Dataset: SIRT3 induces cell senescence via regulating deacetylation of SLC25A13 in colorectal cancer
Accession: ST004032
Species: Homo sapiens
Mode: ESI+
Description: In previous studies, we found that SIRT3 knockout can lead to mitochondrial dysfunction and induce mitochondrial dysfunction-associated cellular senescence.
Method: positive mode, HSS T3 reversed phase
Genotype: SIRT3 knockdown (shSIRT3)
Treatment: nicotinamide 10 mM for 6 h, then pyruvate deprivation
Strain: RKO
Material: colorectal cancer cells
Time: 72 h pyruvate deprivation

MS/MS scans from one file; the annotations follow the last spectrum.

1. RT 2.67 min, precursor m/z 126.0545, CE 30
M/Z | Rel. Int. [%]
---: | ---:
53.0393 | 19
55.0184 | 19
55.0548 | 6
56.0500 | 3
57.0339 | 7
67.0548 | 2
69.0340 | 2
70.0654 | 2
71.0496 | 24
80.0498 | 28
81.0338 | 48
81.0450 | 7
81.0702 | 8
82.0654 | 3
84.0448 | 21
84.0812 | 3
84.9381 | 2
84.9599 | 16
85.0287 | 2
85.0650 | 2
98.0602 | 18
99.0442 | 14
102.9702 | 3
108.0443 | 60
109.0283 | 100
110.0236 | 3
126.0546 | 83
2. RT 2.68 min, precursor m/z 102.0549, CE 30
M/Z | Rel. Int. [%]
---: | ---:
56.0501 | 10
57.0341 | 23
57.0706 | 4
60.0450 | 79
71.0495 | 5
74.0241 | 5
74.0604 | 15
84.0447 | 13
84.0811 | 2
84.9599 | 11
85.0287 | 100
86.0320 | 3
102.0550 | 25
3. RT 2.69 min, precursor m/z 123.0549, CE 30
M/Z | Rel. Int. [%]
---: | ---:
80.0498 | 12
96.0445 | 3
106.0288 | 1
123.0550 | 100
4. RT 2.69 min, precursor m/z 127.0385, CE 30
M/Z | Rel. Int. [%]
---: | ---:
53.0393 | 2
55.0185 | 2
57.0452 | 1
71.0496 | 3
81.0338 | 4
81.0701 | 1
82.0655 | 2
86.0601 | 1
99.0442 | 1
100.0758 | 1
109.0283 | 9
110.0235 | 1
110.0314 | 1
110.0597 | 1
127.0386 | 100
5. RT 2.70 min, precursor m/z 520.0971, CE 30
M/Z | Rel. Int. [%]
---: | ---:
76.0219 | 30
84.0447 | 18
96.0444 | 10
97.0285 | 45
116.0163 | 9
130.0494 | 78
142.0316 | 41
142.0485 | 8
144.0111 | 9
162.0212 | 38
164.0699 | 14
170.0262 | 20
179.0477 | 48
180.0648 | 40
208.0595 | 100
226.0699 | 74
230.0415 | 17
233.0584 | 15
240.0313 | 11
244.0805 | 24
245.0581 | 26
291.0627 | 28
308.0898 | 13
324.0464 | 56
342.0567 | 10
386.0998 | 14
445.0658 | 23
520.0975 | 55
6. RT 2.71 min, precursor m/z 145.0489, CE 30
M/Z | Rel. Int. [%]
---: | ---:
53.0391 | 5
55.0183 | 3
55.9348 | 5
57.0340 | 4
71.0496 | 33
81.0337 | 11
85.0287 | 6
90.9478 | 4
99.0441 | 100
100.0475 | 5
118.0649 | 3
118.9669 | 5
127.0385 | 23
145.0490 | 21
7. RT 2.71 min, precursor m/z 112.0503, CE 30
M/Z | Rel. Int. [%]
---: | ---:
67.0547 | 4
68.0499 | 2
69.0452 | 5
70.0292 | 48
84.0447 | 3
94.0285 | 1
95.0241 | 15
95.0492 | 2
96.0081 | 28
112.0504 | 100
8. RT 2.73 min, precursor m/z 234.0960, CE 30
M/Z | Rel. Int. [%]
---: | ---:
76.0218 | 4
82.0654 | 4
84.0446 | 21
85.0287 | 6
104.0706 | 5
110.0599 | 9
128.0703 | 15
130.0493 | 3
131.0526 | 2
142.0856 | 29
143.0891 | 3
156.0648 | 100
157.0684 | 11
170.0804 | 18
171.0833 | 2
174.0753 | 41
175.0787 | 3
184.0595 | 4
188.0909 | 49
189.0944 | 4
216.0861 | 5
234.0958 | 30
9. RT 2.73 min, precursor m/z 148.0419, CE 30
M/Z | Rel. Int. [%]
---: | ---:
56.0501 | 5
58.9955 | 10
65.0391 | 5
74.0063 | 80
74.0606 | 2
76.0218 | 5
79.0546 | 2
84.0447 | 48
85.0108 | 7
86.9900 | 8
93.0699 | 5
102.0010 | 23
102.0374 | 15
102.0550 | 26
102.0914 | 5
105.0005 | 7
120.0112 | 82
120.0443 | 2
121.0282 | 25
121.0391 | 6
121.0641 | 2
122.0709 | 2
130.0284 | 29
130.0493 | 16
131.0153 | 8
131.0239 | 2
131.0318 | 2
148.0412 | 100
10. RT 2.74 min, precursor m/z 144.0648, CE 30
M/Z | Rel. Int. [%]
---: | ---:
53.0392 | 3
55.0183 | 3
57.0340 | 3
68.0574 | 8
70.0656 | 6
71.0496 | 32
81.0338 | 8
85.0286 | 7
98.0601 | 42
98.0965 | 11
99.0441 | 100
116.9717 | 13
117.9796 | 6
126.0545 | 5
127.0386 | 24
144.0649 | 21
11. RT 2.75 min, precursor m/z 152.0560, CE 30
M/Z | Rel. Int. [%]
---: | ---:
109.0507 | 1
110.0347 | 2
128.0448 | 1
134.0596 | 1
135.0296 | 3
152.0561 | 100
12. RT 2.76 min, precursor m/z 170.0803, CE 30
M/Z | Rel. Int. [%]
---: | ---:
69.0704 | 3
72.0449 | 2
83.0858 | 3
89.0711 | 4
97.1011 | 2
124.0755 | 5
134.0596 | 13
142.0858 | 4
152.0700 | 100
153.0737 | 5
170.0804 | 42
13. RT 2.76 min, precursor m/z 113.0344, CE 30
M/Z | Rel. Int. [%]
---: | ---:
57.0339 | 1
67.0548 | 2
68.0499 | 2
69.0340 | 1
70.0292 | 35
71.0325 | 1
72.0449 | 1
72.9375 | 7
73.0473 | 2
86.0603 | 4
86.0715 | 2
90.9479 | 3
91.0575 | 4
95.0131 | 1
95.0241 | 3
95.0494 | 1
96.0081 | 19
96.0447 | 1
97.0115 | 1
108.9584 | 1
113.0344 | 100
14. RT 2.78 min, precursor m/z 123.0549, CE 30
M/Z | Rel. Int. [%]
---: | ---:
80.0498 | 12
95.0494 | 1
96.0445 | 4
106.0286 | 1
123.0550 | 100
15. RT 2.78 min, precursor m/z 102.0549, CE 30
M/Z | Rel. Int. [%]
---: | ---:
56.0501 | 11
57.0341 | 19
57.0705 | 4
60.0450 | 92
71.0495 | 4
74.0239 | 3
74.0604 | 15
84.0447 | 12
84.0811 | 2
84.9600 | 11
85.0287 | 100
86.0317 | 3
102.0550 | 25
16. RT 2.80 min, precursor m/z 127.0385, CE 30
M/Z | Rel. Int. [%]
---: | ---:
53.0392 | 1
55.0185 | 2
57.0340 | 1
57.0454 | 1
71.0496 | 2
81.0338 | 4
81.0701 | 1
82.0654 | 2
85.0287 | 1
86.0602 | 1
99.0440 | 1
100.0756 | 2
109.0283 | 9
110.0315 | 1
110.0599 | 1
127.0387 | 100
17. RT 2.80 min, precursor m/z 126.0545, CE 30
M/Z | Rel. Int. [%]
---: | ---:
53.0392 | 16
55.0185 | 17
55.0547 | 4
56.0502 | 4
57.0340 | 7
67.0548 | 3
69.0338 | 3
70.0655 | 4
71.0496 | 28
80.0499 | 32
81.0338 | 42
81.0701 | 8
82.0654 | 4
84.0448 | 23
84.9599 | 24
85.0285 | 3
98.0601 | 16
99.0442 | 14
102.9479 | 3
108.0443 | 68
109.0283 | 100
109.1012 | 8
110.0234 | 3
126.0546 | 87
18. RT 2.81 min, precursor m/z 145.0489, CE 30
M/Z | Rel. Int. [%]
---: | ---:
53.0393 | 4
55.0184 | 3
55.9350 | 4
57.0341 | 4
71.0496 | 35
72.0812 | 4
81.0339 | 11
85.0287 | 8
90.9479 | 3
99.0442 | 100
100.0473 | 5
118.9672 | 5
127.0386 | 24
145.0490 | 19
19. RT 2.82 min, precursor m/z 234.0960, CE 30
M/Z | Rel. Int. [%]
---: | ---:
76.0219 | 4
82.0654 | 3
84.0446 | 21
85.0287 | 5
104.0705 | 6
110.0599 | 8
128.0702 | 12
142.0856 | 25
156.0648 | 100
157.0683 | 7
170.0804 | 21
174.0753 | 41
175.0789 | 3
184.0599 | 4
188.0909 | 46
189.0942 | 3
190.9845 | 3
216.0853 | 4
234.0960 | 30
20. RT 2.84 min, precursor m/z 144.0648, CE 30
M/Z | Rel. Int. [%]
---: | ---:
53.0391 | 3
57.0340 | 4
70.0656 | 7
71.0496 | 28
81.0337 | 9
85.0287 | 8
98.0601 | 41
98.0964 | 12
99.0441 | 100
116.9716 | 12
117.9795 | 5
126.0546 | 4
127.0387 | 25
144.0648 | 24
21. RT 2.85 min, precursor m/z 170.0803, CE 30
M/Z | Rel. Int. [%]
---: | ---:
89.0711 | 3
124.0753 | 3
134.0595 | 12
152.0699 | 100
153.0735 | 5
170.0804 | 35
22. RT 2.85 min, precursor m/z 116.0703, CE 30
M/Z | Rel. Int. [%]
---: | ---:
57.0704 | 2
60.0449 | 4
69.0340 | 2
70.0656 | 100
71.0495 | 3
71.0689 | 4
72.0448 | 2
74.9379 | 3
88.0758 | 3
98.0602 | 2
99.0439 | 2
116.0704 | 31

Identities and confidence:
1 (126.0545): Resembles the [M+H]+ spectrum of Thymine (Cc1cnc(O)nc1O, m/z 127.0502); the precursor differs by +CH -N. So [M+H]+ of C6H7NO2. Treat the relationship as a lead only.
Peaks: m/z 53.0393 C4H5+ loss of C2H3NO2; m/z 55.0548 C4H7+ loss of C2HNO2; m/z 56.0500 C3H6N+ loss of C3H2O2; m/z 67.0548 C5H7+ loss of CHNO2; m/z 80.0498 C5H6N+ loss of CH2O2; m/z 81.0338 C5H5O+ loss of CH3NO; m/z 84.0448 C4H6NO+ loss of C2H2O; m/z 108.0443 C6H6NO+ loss of H2O; m/z 109.0283 C6H5O2+ loss of NH3; m/z 110.0236 C5H4NO2+ loss of CH4; m/z 126.0546 C6H8NO2+ precursor
2 (102.0549): Ion formula C4H8NO2+; adduct and structure open. Confidence 0.99.
Peaks: m/z 56.0501 C3H6N+ loss of CH2O2; m/z 57.0341 C3H5O+ loss of CH3NO; m/z 60.0450 C2H6NO+ loss of C2H2O; m/z 74.0241 C2H4NO2+ loss of C2H4; m/z 74.0604 C3H8NO+ loss of CO; m/z 84.0447 C4H6NO+ loss of H2O; m/z 85.0287 C4H5O2+ loss of NH3; m/z 102.0550 C4H8NO2+ precursor
3 (123.0549): [M+H]+ of C6H6N2O: Nicotinamide, NC(=O)c1cccnc1. Likely class: Pyridines and derivatives.
Peaks: m/z 80.0498 C5H6N+ loss of HNCO; m/z 96.0445 C5H6NO+ loss of HCN; m/z 106.0288 C6H4NO+ loss of NH3; m/z 123.0550 C6H7N2O+ precursor
Structure candidates for C6H6N2O [M+H]+, most likely first: Nicotinamide, NC(=O)c1cccnc1 0.91; other 0.09
4 (127.0385): Ion formula C6H7O3+; adduct and structure open.
Peaks: m/z 53.0393 C4H5+ loss of C2H2O3; m/z 55.0185 C3H3O+ loss of C3H4O2; m/z 71.0496 C4H7O+ loss of C2O2; m/z 81.0338 C5H5O+ loss of CH2O2; m/z 99.0442 C5H7O2+ loss of CO; m/z 109.0283 C6H5O2+ loss of H2O; m/z 127.0386 C6H7O3+ precursor
5 (520.0971): Formula C16H26ClN3O12S ([M+H]+), rings plus double bonds: 5. No structure assigned.
Peaks: m/z 76.0219 C2H6NS+; m/z 84.0447 C4H6NO+; m/z 96.0444 C5H6NO+; m/z 97.0285 C5H5O2+; m/z 116.0163 C4H6NOS+; m/z 130.0494 C5H8NO3+; m/z 142.0316 C6H8NOS+; m/z 144.0111 C5H6NO2S+; m/z 162.0212 C5H8NO3S+; m/z 164.0699 C9H10NO2+; m/z 170.0262 C7H8NO2S+; m/z 180.0648 C9H10NO3+; m/z 208.0595 C10H10NO4+; m/z 226.0699 C10H12NO5+; m/z 230.0415 C6H13ClNO6+; m/z 244.0805 C10H14NO6+; m/z 291.0627 C12H16ClO6+; m/z 342.0567 C15H17ClNO4S+; m/z 386.0998 C15H20N3O7S+; m/z 445.0658 C14H22ClN2O10S+ loss of C2H5NO2; m/z 520.0975 C16H27ClN3O12S+ precursor
6 (145.0489): Ion formula C6H9O4+; adduct and structure open. Confidence 1.00.
Peaks: m/z 53.0391 C4H5+ loss of C2H4O4; m/z 71.0496 C4H7O+ loss of C2H2O3; m/z 81.0337 C5H5O+ loss of CH2O2 + H2O; m/z 85.0287 C4H5O2+ loss of C2H4O2; m/z 99.0441 C5H7O2+ loss of CH2O2; m/z 127.0385 C6H7O3+ loss of H2O; m/z 145.0490 C6H9O4+ precursor
7 (112.0503): Ion C4H6N3O+, likely [M+H]+ of C4H5N3O; structure open. Likely class: Diazines. Confidence 0.97.
Peaks: m/z 69.0452 C3H5N2+ loss of HNCO; m/z 70.0292 C3H4NO+ loss of CH2N2; m/z 95.0241 C4H3N2O+ loss of NH3; m/z 112.0504 C4H6N3O+ precursor
Structure candidates for C4H5N3O [M+H]+, most likely first: Cytosine, N=c1ccnc(O)[nH]1 0.36; Isocytosine, Nc1nc(=O)cc[nH]1 0.04; other 0.60
8 (234.0960): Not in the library, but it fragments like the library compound (CC(NC(CCC(=O)O)C(=O)O)C(=O)O) offset by +14.0157 = +CH2. That gives C9H15NO6 ([M+H]+). The scaffold is a hypothesis.
Peaks: m/z 82.0654 C5H8N+; m/z 84.0446 C4H6NO+; m/z 85.0287 C4H5O2+; m/z 104.0706 C4H10NO2+; m/z 110.0599 C6H8NO+; m/z 128.0703 C6H10NO2+; m/z 142.0856 C7H12NO2+ loss of C2H4O4; m/z 156.0648 C7H10NO3+ loss of C2H6O3; m/z 170.0804 C8H12NO3+ loss of CH2O2 + H2O; m/z 174.0753 C7H12NO4+ loss of C2H4O2; m/z 184.0595 C8H10NO4+ loss of CH6O2; m/z 188.0909 C8H14NO4+ loss of CH2O2; m/z 216.0861 C9H14NO5+ loss of H2O; m/z 234.0958 C9H16NO6+ precursor
9 (148.0419): Ion formula C5H10NO2S+; adduct and structure open. Likely class: Carboxylic acids and derivatives.
Peaks: m/z 56.0501 C3H6N+ loss of C2H4O2S; m/z 58.9955 C2H3S+ loss of C3H7NO2; m/z 65.0391 C5H5+ loss of H5NO2S; m/z 74.0063 C2H4NS+ loss of C3H6O2; m/z 76.0218 C2H6NS+ loss of C3H4O2; m/z 84.0447 C4H6NO+ loss of CH4OS; m/z 85.0108 C4H5S+ loss of CH5NO2; m/z 86.9900 C3H3OS+ loss of C2H7NO; m/z 102.0010 C3H4NOS+ loss of C2H6O; m/z 102.0374 C4H8NS+ loss of CH2O2; m/z 102.0550 C4H8NO2+ loss of CH2S; m/z 105.0005 C3H5O2S+ loss of C2H5N; m/z 120.0112 C3H6NO2S+ loss of C2H4; m/z 131.0153 C5H7O2S+ loss of NH3; m/z 148.0412 C5H10NO2S+ precursor
10 (144.0648): Ion formula C6H10NO3+; adduct and structure open. Confidence 1.00.
Peaks: m/z 71.0496 C4H7O+ loss of C2H3NO2; m/z 81.0338 C5H5O+ loss of CH5NO2; m/z 85.0286 C4H5O2+ loss of C2H5NO; m/z 99.0441 C5H7O2+ loss of CH3NO; m/z 127.0386 C6H7O3+ loss of NH3; m/z 144.0649 C6H10NO3+ precursor
11 (152.0560): Ion formula C5H6N5O+; adduct and structure open. Confidence 1.00.
Peaks: m/z 109.0507 C4H5N4+ loss of HNCO; m/z 110.0347 C4H4N3O+ loss of CH2N2; m/z 135.0296 C5H3N4O+ loss of NH3; m/z 152.0561 C5H6N5O+ precursor
12 (170.0803): Ion formula C8H12NO3+; adduct and structure open. Possibly formed in the source. Confidence 1.00.
Peaks: m/z 124.0755 C7H10NO+ loss of CH2O2; m/z 134.0596 C8H8NO+ loss of 2 H2O; m/z 152.0700 C8H10NO2+ loss of H2O; m/z 170.0804 C8H12NO3+ precursor
13 (113.0344): [M+H]+, C4H4N2O2, c1c[nH]c(=O)[nH]c1=O, Uracil [level 2]. Compound class: Organoheterocyclic compounds / Diazines.
Peaks: m/z 70.0292 C3H4NO+ loss of HNCO; m/z 95.0241 C4H3N2O+ loss of H2O; m/z 96.0081 C4H2NO2+ loss of NH3; m/z 113.0344 C4H5N2O2+ precursor
14 (123.0549): [M+H]+ of C6H6N2O: Nicotinamide, NC(=O)c1cccnc1. Likely class: Pyridines and derivatives.
Peaks: m/z 80.0498 C5H6N+ loss of HNCO; m/z 96.0445 C5H6NO+ loss of HCN; m/z 106.0286 C6H4NO+ loss of NH3; m/z 123.0550 C6H7N2O+ precursor
Structure candidates for C6H6N2O [M+H]+, most likely first: Nicotinamide, NC(=O)c1cccnc1 0.91; other 0.09
15 (102.0549): Ion formula C4H8NO2+; adduct and structure open.
Peaks: m/z 56.0501 C3H6N+ loss of CH2O2; m/z 57.0341 C3H5O+ loss of CH3NO; m/z 60.0450 C2H6NO+ loss of C2H2O; m/z 74.0604 C3H8NO+ loss of CO; m/z 84.0447 C4H6NO+ loss of H2O; m/z 85.0287 C4H5O2+ loss of NH3; m/z 102.0550 C4H8NO2+ precursor
16 (127.0385): Ion formula C6H7O3+; adduct and structure open.
Peaks: m/z 53.0392 C4H5+ loss of C2H2O3; m/z 55.0185 C3H3O+ loss of C3H4O2; m/z 57.0340 C3H5O+ loss of C3H2O2; m/z 71.0496 C4H7O+ loss of C2O2; m/z 81.0338 C5H5O+ loss of CH2O2; m/z 85.0287 C4H5O2+ loss of C2H2O; m/z 99.0440 C5H7O2+ loss of CO; m/z 109.0283 C6H5O2+ loss of H2O; m/z 127.0387 C6H7O3+ precursor
17 (126.0545): Ion formula C6H8NO2+; adduct and structure open. Confidence 0.99.
Peaks: m/z 53.0392 C4H5+ loss of C2H3NO2; m/z 55.0185 C3H3O+ loss of C3H5NO; m/z 57.0340 C3H5O+ loss of C3H3NO; m/z 71.0496 C4H7O+ loss of C2HNO; m/z 80.0499 C5H6N+ loss of CH2O2; m/z 81.0338 C5H5O+ loss of CH3NO; m/z 84.0448 C4H6NO+ loss of C2H2O; m/z 98.0601 C5H8NO+ loss of CO; m/z 99.0442 C5H7O2+ loss of HCN; m/z 108.0443 C6H6NO+ loss of H2O; m/z 109.0283 C6H5O2+ loss of NH3; m/z 126.0546 C6H8NO2+ precursor
18 (145.0489): Ion formula C6H9O4+; adduct and structure open.
Peaks: m/z 71.0496 C4H7O+ loss of C2H2O3; m/z 81.0339 C5H5O+ loss of CH2O2 + H2O; m/z 85.0287 C4H5O2+ loss of C2H4O2; m/z 99.0442 C5H7O2+ loss of CH2O2; m/z 127.0386 C6H7O3+ loss of H2O; m/z 145.0490 C6H9O4+ precursor
19 (234.0960): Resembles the [M+H]+ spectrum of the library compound (CC(NC(CCC(=O)O)C(=O)O)C(=O)O, m/z 220.0816); the precursor differs by +CH2. That gives C9H15NO6 ([M+H]+). Treat the relationship as a lead only.
Peaks: m/z 82.0654 C5H8N+; m/z 84.0446 C4H6NO+; m/z 85.0287 C4H5O2+; m/z 104.0705 C4H10NO2+; m/z 110.0599 C6H8NO+; m/z 128.0702 C6H10NO2+; m/z 142.0856 C7H12NO2+ loss of C2H4O4; m/z 156.0648 C7H10NO3+ loss of C2H6O3; m/z 170.0804 C8H12NO3+ loss of CH2O2 + H2O; m/z 174.0753 C7H12NO4+ loss of C2H4O2; m/z 184.0599 C8H10NO4+ loss of CH6O2; m/z 188.0909 C8H14NO4+ loss of CH2O2; m/z 234.0960 C9H16NO6+ precursor
20 (144.0648): Ion formula C6H10NO3+; adduct and structure open. Confidence 1.00.
Peaks: m/z 71.0496 C4H7O+ loss of C2H3NO2; m/z 81.0337 C5H5O+ loss of CH5NO2; m/z 85.0287 C4H5O2+ loss of C2H5NO; m/z 99.0441 C5H7O2+ loss of CH3NO; m/z 127.0387 C6H7O3+ loss of NH3; m/z 144.0648 C6H10NO3+ precursor
21 (170.0803): Ion formula C8H12NO3+; adduct and structure open. Possibly formed in the source. Confidence 1.00.
Peaks: m/z 134.0595 C8H8NO+ loss of 2 H2O; m/z 152.0699 C8H10NO2+ loss of H2O; m/z 170.0804 C8H12NO3+ precursor
22 (116.0703): Ion formula C5H10NO2+; adduct and structure open. Likely class: Carboxylic acids and derivatives. Confidence 1.00.
Peaks: m/z 70.0656 C4H8N+ loss of CH2O2; m/z 116.0704 C5H10NO2+ precursor
